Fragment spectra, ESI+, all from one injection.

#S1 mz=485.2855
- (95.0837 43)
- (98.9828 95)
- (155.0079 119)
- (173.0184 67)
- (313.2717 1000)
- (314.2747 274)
LPG 16:0, C22H45O9P, [M+H]+ (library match). (lysophosphatidylglycerol). It comes off at 6.6 min.
Peaks:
  313.2717 C19H37O3+ loss of C3H9O6P

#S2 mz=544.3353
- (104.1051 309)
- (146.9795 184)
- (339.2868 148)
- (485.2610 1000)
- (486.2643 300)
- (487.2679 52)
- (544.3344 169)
Ion C26H52NNaO7P+, likely [M+Na]+ of C26H52NO7P; structure open. Likely class: Glycerophospholipids. It comes off at 6.7 min.
Peaks:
  544.3344 precursor
  485.2610 C23H43NaO7P+ loss of C3H9N
  339.2868 C21H39O3+
  146.9795 C2H5NaO4P+
  104.1051 C5H14NO+

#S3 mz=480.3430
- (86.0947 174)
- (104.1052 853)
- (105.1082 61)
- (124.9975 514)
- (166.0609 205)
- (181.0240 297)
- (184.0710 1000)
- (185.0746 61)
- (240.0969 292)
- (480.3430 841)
The ion is C24H51NO6P+. Likely class: Glycerophospholipids. It comes off at 6.7 min.
Peaks:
  480.3430 precursor
  240.0969 C8H19NO5P+
  184.0710 C5H15NO4P+
  181.0240 C5H10O5P+
  166.0609 C5H13NO3P+
  104.1052 C5H14NO+

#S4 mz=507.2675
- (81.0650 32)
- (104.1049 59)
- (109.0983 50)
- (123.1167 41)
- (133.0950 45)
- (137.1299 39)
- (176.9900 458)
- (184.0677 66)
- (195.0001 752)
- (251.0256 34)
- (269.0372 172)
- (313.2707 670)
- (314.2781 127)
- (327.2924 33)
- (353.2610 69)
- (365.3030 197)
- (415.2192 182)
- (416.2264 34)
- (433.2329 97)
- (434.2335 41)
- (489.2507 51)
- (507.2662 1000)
[M+Na]+ of LPG 16:0, C22H45O9P. It comes off at 6.6 min.
Peaks:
  507.2662 precursor
  433.2329 C21H38O7P+ loss of CH7NaO2
  313.2707 C19H37O3+ loss of C3H8NaO6P
  251.0256 C6H13NaO7P+
  195.0001 C3H9NaO6P+
  176.9900 C3H7NaO5P+
  123.1167 C9H15+

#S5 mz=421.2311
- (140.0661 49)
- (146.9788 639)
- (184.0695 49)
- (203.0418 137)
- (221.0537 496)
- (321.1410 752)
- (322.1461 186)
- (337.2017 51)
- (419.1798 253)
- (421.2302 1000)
Tri(butoxyethyl)phosphate, C18H39O7P, [M+Na]+, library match (level 2). SMILES CCCCOCCOP(=O)(OCCOCCCC)OCCOCCCC. Belongs to Organic phosphoric acids and derivatives. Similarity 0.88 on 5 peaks. It comes off at 6.7 min.
Peaks:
  421.2302 precursor
  321.1410 C12H27NaO6P+ loss of C6H12O
  221.0537 C6H15NaO5P+
  203.0418 C6H13NaO4P+

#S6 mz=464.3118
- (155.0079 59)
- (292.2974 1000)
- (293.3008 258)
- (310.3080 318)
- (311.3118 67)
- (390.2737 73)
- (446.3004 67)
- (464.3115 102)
Ion C23H47NO6P+, likely [M+H]+ of C23H46NO6P; structure open. Likely class: Glycerophospholipids. It comes off at 6.7 min.
Structure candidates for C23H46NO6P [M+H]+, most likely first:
  CCCCCC=CCC=CCCCCCCCCNCCOP(=O)(O)OCC(O)CO (in silico): 0.14
  something else: 0.86
Peaks:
  464.3115 precursor
  446.3004 C23H45NO5P+ loss of H2O
  390.2737 C20H41NO4P+ loss of C3H6O2
  310.3080 C20H40NO+ loss of C3H7O5P
  292.2974 C20H38N+ loss of C3H9O6P

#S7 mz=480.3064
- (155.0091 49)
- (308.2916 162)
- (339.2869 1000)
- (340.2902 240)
Level 3: LPE 18:1 | C23H46NO7P | [M+H]+. It comes off at 6.6 min.
Peaks:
  339.2869 C21H39O3+ loss of C2H8NO4P
  308.2916 C20H38NO+ loss of C3H9O6P
  155.0091 C3H8O5P+

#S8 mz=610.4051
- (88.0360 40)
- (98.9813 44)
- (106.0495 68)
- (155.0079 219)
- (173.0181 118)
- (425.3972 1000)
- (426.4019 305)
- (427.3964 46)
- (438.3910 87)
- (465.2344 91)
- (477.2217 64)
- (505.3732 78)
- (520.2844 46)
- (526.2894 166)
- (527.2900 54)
The ion is C30H61NO9P+. Likely class: Glycerophospholipids. It comes off at 7.0 min.
Peaks:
  438.3910 C27H52NO3+ loss of C3H9O6P
  425.3972 C27H53O3+ loss of C3H8NO6P
  106.0495 C3H8NO3+

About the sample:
Source: Mus musculus
Acquired on: maXis
Study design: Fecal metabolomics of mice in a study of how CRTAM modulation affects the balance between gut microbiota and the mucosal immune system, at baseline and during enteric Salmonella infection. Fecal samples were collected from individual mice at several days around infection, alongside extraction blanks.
Time: day 15
Material: feces
Treatment: Salmonella infection
Method: C18 reverse phase, positive ESI, Bruker maXis Impact
Sex: female
Health: unhealthy (Salmonella infected)
Extract: 50% methanol
Dataset: SEED - Mouse Fecal Samples
Accession: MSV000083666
